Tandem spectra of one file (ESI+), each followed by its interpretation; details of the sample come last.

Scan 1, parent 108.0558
51.939 [1.1] 54.034 [2.5](C3H4N+ loss of C2H2N2) 56.965 [2.1] 66.034 [2.6](C4H4N+ loss of CH2N2) 67.030 [22.2](C3H3N2+ loss of C2H3N) 73.093 [1.3] 81.045 [15.4](C4H5N2+ loss of HCN) 84.020 [1.5]
93.058 [7.8] 108.056 [100.0](C5H6N3+ precursor)
Call: The ion is C5H6N3+. Estimated probability 0.98. Retention 3.3 min.

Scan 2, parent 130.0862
56.050 [3.9] 78.997 [2.5] 84.045 [2.8] 84.081 [100.0](C5H10N+ loss of CH2O2) 97.008 [12.6] 130.086 [18.0](C6H12NO2+ precursor)
Call: C6H12NO2+; most likely C6H11NO2 as [M+H]+. No structure assigned. Class: Carboxylic acids and derivatives. Estimated probability 0.95. Retention 2.8 min.
Ranked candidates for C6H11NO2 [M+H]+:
0.47 Pipecolic acid, O=C(O)C1CCCCN1
0.04 N-Methyl-L-proline, CN1CCCC1C(=O)O
0.49 none of these

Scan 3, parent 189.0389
55.018 [56.9](C3H3O+ loss of C4H6O5) 56.965 [25.9] 57.034 [69.5](C3H5O+ loss of C4H4O5) 71.013 [29.6](C3H3O2+ loss of C4H6O4) 73.029 [20.5](C3H5O2+ loss of C4H4O4) 87.045 [46.9](C4H7O2+ loss of C3H2O4) 101.024 [100.0](C4H5O3+ loss of C3H4O3) 115.039 [95.4](C5H7O3+ loss of C2H2O3)
129.018 [34.5](C5H5O4+ loss of C2H4O2) 157.013 [98.0](C6H5O5+ loss of CH4O)
Call: Formula only (level 4): C7H8O6, [M+H]+. Retention 2.6 min.

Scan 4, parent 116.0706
56.965 [54.0] 70.066 [100.0](C4H8N+ loss of CH2O2) 71.013 [4.0] 74.024 [5.0](C2H4NO2+ loss of C3H6) 74.061 [7.1](C3H8NO+ loss of C2H2O) 75.027 [5.8] 82.000 [9.3] 91.005 [5.1]
93.037 [9.9] 116.071 [22.8](C5H10NO2+ precursor)
Call: C5H10NO2+; most likely C5H9NO2 as [M+H]+. No structure assigned. Estimated probability 0.94. Retention 2.7 min.
Ranked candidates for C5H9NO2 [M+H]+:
0.11 Allylglycine, C=CCC(N)C(=O)O
0.08 Proline, O=C(O)C1CCCN1
0.04 3-amino-5-methyloxolan-2-one, CC1CC(N)C(=O)O1
0.77 none of these

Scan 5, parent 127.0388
53.039 [33.1](C4H5+ loss of C2H2O3) 69.034 [22.3](C4H5O+ loss of C2H2O2) 81.034 [78.6](C5H5O+ loss of CH2O2) 81.070 [21.0] 84.960 [22.4] 95.013 [26.0](C5H3O2+ loss of CH4O) 99.004 [24.0] 109.029 [91.9](C6H5O2+ loss of H2O)
113.019 [18.0] 127.039 [100.0](C6H7O3+ precursor)
Call: The ion is C6H7O3+. Estimated probability 0.99. Retention 2.7 min.

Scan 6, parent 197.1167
91.055 [35.4](C7H7+ loss of C4H10O3) 105.070 [52.8](C8H9+ loss of C3H8O3) 107.086 [41.3](C8H11+ loss of C3H6O3) 125.019 [37.4] 133.101 [63.4](C10H13+ loss of CH2O2 + H2O) 135.117 [46.5](C10H15+ loss of CH2O3) 150.998 [50.0] 161.096 [33.6](C11H13O+ loss of 2 H2O)
179.106 [79.1](C11H15O2+ loss of H2O) 197.117 [100.0](C11H17O3+ precursor)
Call: C11H17O3+; most likely C11H16O3 as [M+H]+. No structure assigned. Estimated probability 0.86. Retention 2.4 min.
Ranked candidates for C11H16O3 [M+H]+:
0.27 Loliolide, CC1(C)CC(O)CC2(C)OC(=O)C=C12
0.05 8-ethyl-9-hydroxy-4-oxatricyclo[5.2.1.02,6]decan-3-one, CCC1C(O)C2CC1C1COC(=O)C21
0.04 2-hydroxy-8-methyl-10-oxatricyclo[5.4.0.04,8]undecan-9-one, CC12C(=O)OCC3C(O)CC1CCC32
0.03 8-hydroxy-5,5-dimethyl-4-oxatricyclo[5.2.1.02,6]decan-3-one, CC1(C)OC(=O)C2C3CC(O)C(C3)C21
0.61 none of these

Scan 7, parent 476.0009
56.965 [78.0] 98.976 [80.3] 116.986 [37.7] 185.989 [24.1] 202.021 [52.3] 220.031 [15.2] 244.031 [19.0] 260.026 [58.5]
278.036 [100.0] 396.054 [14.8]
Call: No annotation. Retention 3.5 min.

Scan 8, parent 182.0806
91.055 [94.8](C7H7+ benzyl/tropylium) 95.050 [39.3](C6H7O+ (*c1ccc(O)cc1)) 107.049 [5.7](C7H7O+ hydroxybenzyl) 118.065 [2.7](C8H8N+ loss of CH2O2 + H2O) 119.049 [51.9](C8H7O+ loss of CH5NO2) 123.044 [53.3](C7H7O2+ loss of C2H5NO) 136.076 [100.0](C8H10NO+ tyrosine immonium) 147.044 [14.7](C9H7O2+ loss of H2O + NH3)
165.054 [43.5](C9H9O3+ loss of NH3) 182.081 [5.1](C9H12NO3+ precursor)
Call: Putatively Tyrosine (C9H11NO3, [M+H]+): NC(Cc1ccc(O)cc1)C(=O)O. Retention 4.2 min.

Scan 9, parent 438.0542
55.055 [14.8](C4H7+) 61.011 [15.1](C2H5S+) 71.991 [54.7](C2H2NS+) 85.011 [7.7](C4H5S+) 85.029 [7.3](C4H5O2+) 87.027 [36.2](C4H7S+) 128.053 [17.5](C6H10NS+) 130.032 [10.5](C5H8NOS+)
132.048 [100.0](C5H10NOS+) 196.046 [65.4]
Call: Neutral formula C12H23NO10S3 ([M+H]+); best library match Glucoraphanin, SMILES CS(=O)CCCCC(=NOS(=O)(=O)O)SC1OC(CO)C(O)C(O)C1O. Retention 4.1 min.

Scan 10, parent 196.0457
55.055 [23.1](C4H7+ loss of C2H7NO2S2) 56.965 [5.2] 61.011 [20.8](C2H5S+ loss of C4H9NO2S) 67.935 [6.2] 71.991 [86.0](C2H2NS+ loss of C4H12O2S) 85.011 [6.3](C4H5S+ loss of C2H9NO2S) 87.027 [31.6](C4H7S+ loss of C2H7NO2S) 114.037 [5.3](C5H8NS+ loss of CH6O2S)
128.053 [6.3](C6H10NS+ loss of H4O2S) 132.048 [100.0](C5H10NOS+ loss of CH4OS)
Call: C6H14NO2S2+; most likely C6H13NO2S2 as [M+H]+. No structure assigned. Estimated probability 0.97. Retention 3.6 min.

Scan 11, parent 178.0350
55.055 [16.5](C4H7+ loss of C2H5NOS2) 61.011 [56.0](C2H5S+ loss of C4H7NOS) 71.991 [21.7](C2H2NS+ loss of C4H10OS) 85.011 [23.6](C4H5S+ loss of C2H7NOS) 87.027 [19.7](C4H7S+ loss of C2H5NOS) 98.060 [14.4](C5H8NO+ loss of CH4S2) 114.037 [25.5](C5H8NS+ loss of CH4OS) 130.032 [31.0](C5H8NOS+ loss of CH4S)
133.014 [23.0](C5H9S2+ loss of CH3NO) 178.035 [100.0](C6H12NOS2+ precursor)
Call: The ion is C6H12NOS2+. Estimated probability 1.00. Retention 4.2 min.
Ranked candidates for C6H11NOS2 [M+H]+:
0.12 sulforaphane, C[S+]([O-])CCCCN=C=S
0.88 none of these

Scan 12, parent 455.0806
55.055 [10.2](C4H7+) 61.011 [8.9](C2H5S+) 71.991 [31.2](C2H2NS+) 85.011 [6.1](C4H5S+) 85.029 [6.0](C4H5O2+) 87.027 [26.1](C4H7S+) 128.053 [12.8](C6H10NS+) 130.032 [8.3](C5H8NOS+)
132.048 [76.0](C5H10NOS+) 196.046 [100.0]
Call: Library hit: Glucoraphanin; C12H23NO10S3; [M+NH4]+; CS(=O)CCCCC(=NOS(=O)(=O)O)SC1OC(CO)C(O)C(O)C1O. Retention 4.2 min.

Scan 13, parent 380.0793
168.045 [20.6] 184.040 [14.3] 200.017 [9.1] 203.052 [2.2] 218.028 [100.0] 316.082 [4.7](C11H19NNaO6S+ loss of CH4OS) 380.080 [18.3](C12H23NNaO7S2+ precursor)
Call: C12H23NNaO7S2+; most likely C12H23NO7S2 as [M+Na]+. No structure assigned. Class: Organooxygen compounds. Estimated probability 0.99. Retention 4.1 min.
Ranked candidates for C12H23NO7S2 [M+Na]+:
0.47 CS(=O)CCCCC(=NO)SC1OC(CO)C(O)C(O)C1O
0.53 none of these

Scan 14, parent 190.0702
56.050 [5.3](C3H6N+ loss of C4H6O5) 56.965 [2.5] 84.045 [100.0](C4H6NO+ loss of C3H6O4) 84.960 [13.7] 102.055 [14.4](C4H8NO2+ loss of C3H4O3) 121.966 [2.7] 130.050 [68.0](C5H8NO3+ (*CC(NC(C)=O)C(=O)O)) 148.060 [10.8](C5H10NO4+ loss of C2H2O)
167.055 [4.5] 169.035 [5.3]
Call: N-acetyl-dl-glutamic acid, C7H11NO5, [M+H]+, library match (level 2). SMILES CC(=O)NC(CCC(=O)O)C(=O)O. Retention 4.2 min.

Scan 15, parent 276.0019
55.055 [17.7](C4H7+) 61.011 [17.1](C2H5S+) 71.991 [62.4](C2H2NS+) 85.011 [10.5](C4H5S+ loss of C2H9NO5S2) 87.027 [40.2](C4H7S+ loss of C2H7NO5S2) 89.042 [7.8](C4H9S+ loss of C2H5NO5S2) 128.053 [11.0](C6H10NS+ loss of H4O5S2) 130.032 [5.8](C5H8NOS+ loss of CH6O4S2)
132.048 [100.0](C5H10NOS+ loss of CH4O4S2) 196.046 [11.8](C6H14NO2S2+ loss of SO3)
Call: C6H14NO5S3+; most likely C6H13NO5S3 as [M+H]+. No structure assigned. Estimated probability 0.99. Retention 4.2 min.
Ranked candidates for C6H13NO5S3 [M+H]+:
0.34 (5-methylsulfinylpentanethioylamino) hydrogen sulfate, CS(=O)CCCCC(S)=NOS(=O)(=O)O
0.66 none of these

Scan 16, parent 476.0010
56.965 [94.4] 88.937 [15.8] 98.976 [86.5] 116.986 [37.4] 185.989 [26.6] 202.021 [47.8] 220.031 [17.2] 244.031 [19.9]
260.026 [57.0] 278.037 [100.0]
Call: Unassigned. Retention 4.2 min.

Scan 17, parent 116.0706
56.965 [17.9] 70.066 [100.0](C4H8N+ loss of CH2O2) 71.050 [6.8](C4H7O+ loss of CH3NO) 74.024 [5.9](C2H4NO2+ loss of C3H6) 74.061 [8.8](C3H8NO+ loss of C2H2O) 74.938 [4.8] 75.027 [8.7] 88.076 [5.3](C4H10NO+ loss of CO)
93.037 [18.8] 116.071 [18.9](C5H10NO2+ precursor)
Call: C5H10NO2+; most likely C5H9NO2 as [M+H]+. No structure assigned. Estimated probability 0.96. Retention 3.9 min.
Ranked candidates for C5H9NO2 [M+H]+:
0.11 Allylglycine, C=CCC(N)C(=O)O
0.08 Proline, O=C(O)C1CCCN1
0.04 3-amino-5-methyloxolan-2-one, CC1CC(N)C(=O)O1
0.77 none of these

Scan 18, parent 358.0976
55.055 [16.1] 61.011 [15.1](C2H5S+) 71.991 [54.7] 85.011 [10.6](C4H5S+) 85.029 [10.9] 87.027 [36.1](C4H7S+) 128.053 [13.6](C6H10NS+) 130.032 [9.1](C5H8NOS+)
132.048 [100.0](C5H10NOS+) 196.046 [20.5]
Call: C12H23NO7S2, [M+H]+: C1(O)C(O)C(CO)OC(SC(CCCCS(C)=O)=NO)C1O or an isomer (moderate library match). Retention 4.2 min.

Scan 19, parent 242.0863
55.018 [19.8](C3H3O+ loss of C4H13NO7) 57.034 [23.5](C3H5O+ loss of C4H11NO7) 87.044 [25.4](C4H7O2+ loss of C3H9NO6) 101.024 [38.6](C4H5O3+ loss of C3H11NO5) 115.039 [57.1](C5H7O3+ loss of C2H9NO5) 129.018 [93.6](C5H5O4+ loss of C2H11NO4) 143.034 [25.8](C6H7O4+ loss of CH9NO4) 157.013 [47.9](C6H5O5+ loss of CH11NO3)
161.044 [94.4](C6H9O5+ loss of CH7NO3) 189.039 [100.0](C7H9O6+ loss of 2 H2O + NH3)
Call: C7H16NO8+; most likely C7H12O8 as [M+NH4]+. No structure assigned. Estimated probability 1.00. Retention 2.5 min.

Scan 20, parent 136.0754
65.039 [3.2] 91.055 [100.0](C7H7+ loss of CH3NO) 107.049 [8.5](C7H7O+ loss of CH3N) 118.065 [2.8] 119.049 [21.9](C8H7O+ loss of NH3) 136.076 [27.8](C8H10NO+ precursor)
Call: The ion is C8H10NO+. Possibly formed in the source. Estimated probability 1.00. Retention 4.2 min.

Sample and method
Species: Arabidopsis thaliana
Instrument: Q Exactive
Study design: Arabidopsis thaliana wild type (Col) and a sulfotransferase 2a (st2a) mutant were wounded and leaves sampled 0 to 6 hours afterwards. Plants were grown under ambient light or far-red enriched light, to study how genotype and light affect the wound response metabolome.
Material: leaves
Setting: far-red enriched light
Method: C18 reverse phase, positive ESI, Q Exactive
Extract: methanol-water (1:1)
Time: 1 h after wounding
Treatment: wounding
Genotype: wild type (Col)
Study: Athaliana WT mutant 0-6h positive mode
